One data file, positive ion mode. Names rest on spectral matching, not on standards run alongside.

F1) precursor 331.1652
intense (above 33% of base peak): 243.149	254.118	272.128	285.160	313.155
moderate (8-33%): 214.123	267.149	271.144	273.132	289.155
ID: Main product ions: 313.155 C18H21N2O3+, 285.160 C17H21N2O2+, 272.128 C16H18NO3+, 243.149 C15H19N2O+. Ion C18H23N2O4+, likely [M+H]+ of C18H22N2O4; structure open. Confidence 0.99. Observed at 168 s.

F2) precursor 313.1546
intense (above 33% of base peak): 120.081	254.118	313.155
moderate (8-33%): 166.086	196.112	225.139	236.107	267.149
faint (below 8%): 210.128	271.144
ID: Composition C18H21N2O3+; not identified further. Confidence 1.00. Co-elutes with F1, which gives this ion as a fragment: possibly formed in the source. Observed at 167 s.

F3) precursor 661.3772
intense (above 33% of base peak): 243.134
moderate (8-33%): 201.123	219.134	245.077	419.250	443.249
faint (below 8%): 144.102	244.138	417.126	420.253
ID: Fragments: 419.250 C18H35N4O7+, 219.134 C9H19N2O4+, 201.123 C9H17N2O3+, 144.102 C7H14NO2+. Ion C29H53N6O11+, likely [M+H]+ of C29H52N6O11; structure open. Confidence 0.93. Observed at 163 s.
Ranked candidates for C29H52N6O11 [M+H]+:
- N-Succinyldesferrioxamine B, CC(=O)N(O)CCCCCNC(=O)CCC(=O)N(O)CCCCCNC(=O)CCC(=O)N(O)CCCCCNC(=O)CCC(=O)O 0.52
- none of these 0.48

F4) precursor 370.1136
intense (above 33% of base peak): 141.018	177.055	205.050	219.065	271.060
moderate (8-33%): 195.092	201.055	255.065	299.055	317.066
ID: Fragment formulas: 205.050 C11H9O4+, 177.055 C10H9O3+, 141.018 C6H5O4+. Tentative composition C16H20NO9+. Confidence 0.57. Observed at 157 s.

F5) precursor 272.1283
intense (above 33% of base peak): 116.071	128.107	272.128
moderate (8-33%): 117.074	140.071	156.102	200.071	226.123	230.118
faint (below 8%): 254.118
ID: Peaks explained: 230.118 C14H16NO2+, 116.071 C5H10NO2+. Tentative composition C16H18NO3+. Confidence 0.89. Observed at 168 s.

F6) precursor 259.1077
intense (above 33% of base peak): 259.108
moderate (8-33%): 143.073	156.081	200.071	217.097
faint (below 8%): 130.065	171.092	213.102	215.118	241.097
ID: Assigned ions: 200.071 C12H10NO2+, 156.081 C11H10N+. Composition C14H15N2O3+; not identified further. Confidence 1.00. Observed at 168 s.

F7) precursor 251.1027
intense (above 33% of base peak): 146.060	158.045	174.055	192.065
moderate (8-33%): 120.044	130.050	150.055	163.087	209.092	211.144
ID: Assigned ions: 209.092 C10H13N2O3+, 192.065 C10H10NO3+, 174.055 C10H8NO2+, 158.045 C6H8NO4+, 146.060 C9H8NO+, 130.050 C5H8NO3+. [M+H]+ of C12H14N2O4; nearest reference CC(=O)NC(CC(=O)c1ccccc1N)C(=O)O, or a close isomer. Observed at 142 s.

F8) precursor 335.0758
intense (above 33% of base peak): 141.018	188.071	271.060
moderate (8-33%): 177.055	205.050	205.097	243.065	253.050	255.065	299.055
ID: Assigned ions: 271.060 C15H11O5+, 205.050 C11H9O4+, 177.055 C10H9O3+, 141.018 C6H5O4+. Ion C16H15O8+, likely [M+H]+ of C16H14O8; structure open. Confidence 0.91. Observed at 157 s.

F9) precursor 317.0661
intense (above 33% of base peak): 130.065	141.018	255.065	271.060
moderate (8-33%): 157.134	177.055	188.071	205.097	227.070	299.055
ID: Assigned ions: 299.055 C16H11O6+, 271.060 C15H11O5+, 255.065 C15H11O4+, 227.070 C14H11O3+, 177.055 C10H9O3+, 141.018 C6H5O4+. Composition C16H13O7+; not identified further. Confidence 0.97. Observed at 157 s.

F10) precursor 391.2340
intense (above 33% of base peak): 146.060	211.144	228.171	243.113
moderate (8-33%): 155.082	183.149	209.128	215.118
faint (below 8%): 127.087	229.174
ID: Ion C20H31N4O4+, likely [M+H]+ of C20H30N4O4; structure open. Class: Carboxylic acids and derivatives. Confidence 0.98. Observed at 161 s.

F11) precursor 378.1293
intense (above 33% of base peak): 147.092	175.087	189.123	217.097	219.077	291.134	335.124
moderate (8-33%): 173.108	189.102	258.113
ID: Composition C17H20N3O7+; not identified further. This ion alone may not settle the call. Confidence 0.91. Observed at 166 s.

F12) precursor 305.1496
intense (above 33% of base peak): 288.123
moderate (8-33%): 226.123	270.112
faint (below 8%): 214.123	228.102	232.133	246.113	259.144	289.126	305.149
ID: Fragment formulas: 288.123 C16H18NO4+, 226.123 C15H16NO+. Ion C16H21N2O4+, likely [M+H]+ of C16H20N2O4; structure open. Confidence 0.96. Observed at 158 s.

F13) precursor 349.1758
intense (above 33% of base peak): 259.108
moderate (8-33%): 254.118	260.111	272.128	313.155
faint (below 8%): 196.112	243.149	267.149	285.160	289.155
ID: Main product ions: 313.155 C18H21N2O3+, 272.128 C16H18NO3+, 259.108 C14H15N2O3+. Ion C18H25N2O5+, likely [M+H]+ of C18H24N2O5; structure open. Confidence 0.99. Observed at 167 s.

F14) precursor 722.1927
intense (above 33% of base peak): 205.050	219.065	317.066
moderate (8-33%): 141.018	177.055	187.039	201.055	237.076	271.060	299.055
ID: Ion C32H36NO18+, likely [M+NH4]+ of C32H32O18; structure open. Confidence 0.95. Observed at 145 s.

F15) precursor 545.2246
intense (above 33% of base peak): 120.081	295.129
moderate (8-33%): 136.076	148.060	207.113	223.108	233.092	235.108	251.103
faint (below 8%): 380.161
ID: Assigned ions: 295.129 C14H19N2O5+, 148.060 C5H10NO4+, 120.081 C8H10N+. Ion C26H33N4O9+, likely [M+H]+ of C26H32N4O9; structure open. Confidence 1.00. Observed at 142 s.
Ranked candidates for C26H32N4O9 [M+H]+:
- NC(Cc1ccc(O)cc1)C(=O)NC(CO)C(=O)NC(Cc1ccccc1)C(=O)NC(CCC(=O)O)C(=O)O (in silico) 0.23
- none of these 0.77

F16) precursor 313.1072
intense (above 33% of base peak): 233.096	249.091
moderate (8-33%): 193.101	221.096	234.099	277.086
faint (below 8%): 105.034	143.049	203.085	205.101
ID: Assigned ions: 249.091 C17H13O2+, 233.096 C17H13O+. Ion C18H17O5+, likely [M+H]+ of C18H16O5; structure open. Confidence 0.99. Observed at 158 s.

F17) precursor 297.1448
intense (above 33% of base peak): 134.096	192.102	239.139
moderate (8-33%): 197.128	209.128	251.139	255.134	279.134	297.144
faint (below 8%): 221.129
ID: Fragment formulas: 255.134 C12H19N2O4+, 239.139 C12H19N2O3+, 192.102 C11H14NO2+, 134.096 C9H12N+. Ion C14H21N2O5+, likely [M+H]+ of C14H20N2O5; structure open. Class: Carboxylic acids and derivatives. Confidence 0.98. Observed at 158 s.
Ranked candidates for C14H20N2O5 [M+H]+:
- CC(=O)NC(CCCCn1cccc1C(=O)CO)C(=O)O (in silico) 0.11
- CC(=O)NC(CCCCn1c(C=O)ccc1CO)C(=O)O (in silico) 0.03
- none of these 0.86

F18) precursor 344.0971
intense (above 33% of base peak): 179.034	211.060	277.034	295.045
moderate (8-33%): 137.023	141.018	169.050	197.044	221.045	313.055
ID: Fragment formulas: 295.045 C13H11O8+, 277.034 C13H9O7+, 211.060 C10H11O5+, 179.034 C9H7O4+. Ion C14H18NO9+, likely [M+NH4]+ of C14H14O9; structure open. Confidence 0.98. Observed at 151 s.

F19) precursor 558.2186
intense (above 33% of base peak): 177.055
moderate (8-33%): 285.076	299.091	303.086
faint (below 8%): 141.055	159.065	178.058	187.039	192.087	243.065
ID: Ion C25H36NO13+, likely [M+NH4]+ of C25H32O13; structure open. Confidence 0.99. Observed at 146 s.

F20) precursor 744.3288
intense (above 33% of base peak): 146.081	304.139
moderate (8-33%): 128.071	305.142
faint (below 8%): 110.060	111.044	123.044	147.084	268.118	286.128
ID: Peaks explained: 304.139 C13H22NO7+, 286.128 C13H20NO6+, 111.044 C6H7O2+. Precursor ion composition C31H54NO19+; no structure assigned. Observed at 144 s.

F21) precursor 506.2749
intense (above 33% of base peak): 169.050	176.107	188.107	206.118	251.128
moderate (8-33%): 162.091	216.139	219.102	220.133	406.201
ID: Fragment formulas: 206.118 C12H16NO2+, 176.107 C11H14NO+, 169.050 C8H9O4+. Ion C27H40NO8+, likely [M+H]+ of C27H39NO8; structure open. Confidence 0.94. Observed at 162 s.

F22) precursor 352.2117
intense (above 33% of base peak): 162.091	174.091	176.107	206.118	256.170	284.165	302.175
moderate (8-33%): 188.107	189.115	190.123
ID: Main product ions: 302.175 C18H24NO3+, 206.118 C12H16NO2+, 176.107 C11H14NO+, 162.091 C10H12NO+. Ion C19H30NO5+, likely [M+H]+ of C19H29NO5; structure open. Confidence 0.91. Observed at 164 s.

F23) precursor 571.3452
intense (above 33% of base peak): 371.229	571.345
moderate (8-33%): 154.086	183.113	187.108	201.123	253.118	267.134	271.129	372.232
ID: Main product ions: 371.229 C17H31N4O5+, 201.123 C9H17N2O3+, 187.108 C8H15N2O3+, 183.113 C9H15N2O2+, 154.086 C8H12NO2+. Ion C26H47N6O8+, likely [M+H]+ of C26H46N6O8; structure open. Class: Macrolactams. Confidence 0.99. Observed at 153 s.

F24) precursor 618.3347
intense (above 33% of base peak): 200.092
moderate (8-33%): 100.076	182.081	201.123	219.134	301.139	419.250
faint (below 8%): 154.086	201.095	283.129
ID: Main product ions: 419.250 C18H35N4O7+, 301.139 C13H21N2O6+, 219.134 C9H19N2O4+, 201.123 C9H17N2O3+, 200.092 C9H14NO4+, 100.076 C5H10NO+. Ion C27H48N5O11+, likely [M+H]+ of C27H47N5O11; structure open. Confidence 0.97. Observed at 168 s.

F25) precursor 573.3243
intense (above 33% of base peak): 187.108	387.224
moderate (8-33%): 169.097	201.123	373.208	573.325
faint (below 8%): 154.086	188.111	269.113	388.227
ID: Main product ions: 387.224 C17H31N4O6+, 187.108 C8H15N2O3+. [M+H]+ of 1,11,21-trihydroxy-1,6,11,16,21,26-hexazacyclohentriacontane-2,5,12,15,22,25-hexone (C25H44N6O9); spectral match. O=C1CCC(=O)N(O)CCCCCNC(=O)CCC(=O)N(O)CCCCNC(=O)CCC(=O)N(O)CCCCN1. Observed at 150 s.

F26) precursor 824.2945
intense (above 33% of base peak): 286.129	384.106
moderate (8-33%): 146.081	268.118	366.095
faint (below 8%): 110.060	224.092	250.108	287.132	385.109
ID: Unassigned. Observed at 147 s.

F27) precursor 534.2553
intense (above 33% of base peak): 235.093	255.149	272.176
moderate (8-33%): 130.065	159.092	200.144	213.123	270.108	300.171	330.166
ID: Assigned ions: 300.171 C17H22N3O2+, 272.176 C16H22N3O+, 270.108 C11H16N3O5+, 255.149 C16H19N2O+, 235.093 C8H15N2O6+, 159.092 C10H11N2+. Ion C25H36N5O8+, likely [M+H]+ of C25H35N5O8; structure open. Confidence 0.99. Observed at 159 s.

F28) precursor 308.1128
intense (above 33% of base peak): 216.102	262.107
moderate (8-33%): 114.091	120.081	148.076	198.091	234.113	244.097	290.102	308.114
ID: Main product ions: 262.107 C14H16NO4+, 216.102 C13H14NO2+. Ion C15H18NO6+, likely [M+H]+ of C15H17NO6; structure open. Confidence 0.92. Observed at 161 s.

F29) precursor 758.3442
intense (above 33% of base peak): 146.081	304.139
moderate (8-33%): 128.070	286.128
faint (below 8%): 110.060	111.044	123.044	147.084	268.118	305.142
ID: The ion is best explained as C32H56NO19+. Observed at 170 s.

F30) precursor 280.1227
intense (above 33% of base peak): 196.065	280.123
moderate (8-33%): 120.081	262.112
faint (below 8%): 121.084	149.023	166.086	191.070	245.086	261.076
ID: Fragment formulas: 262.112 C12H16N5S+, 245.086 C12H13N4S+, 196.065 C7H10N5S+, 120.081 C8H10N+. Ion C12H18N5OS+, likely [M+H]+ of C12H17N5OS; structure open. Confidence 0.90. Observed at 154 s.
Ranked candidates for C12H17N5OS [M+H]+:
- CSc1nc(NCC=C(C)CO)c2c(ncn2C)n1 0.41
- CSc1nc(N(C)CC=C(C)CO)c2[nH]cnc2n1 (in silico) 0.06
- none of these 0.53

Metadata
Organism or sample type: Streptomyces sp.
Mass spectrometer: Q Exactive
Study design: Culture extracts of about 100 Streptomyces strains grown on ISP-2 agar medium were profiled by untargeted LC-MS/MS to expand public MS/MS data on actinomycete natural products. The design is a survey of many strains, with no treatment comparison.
Sample metadata: method: C18 reversed phase, positive mode DDA, Q Exactive; medium: ISP-2 agar; material: culture extract; extract: methanol; time: 14 days
Data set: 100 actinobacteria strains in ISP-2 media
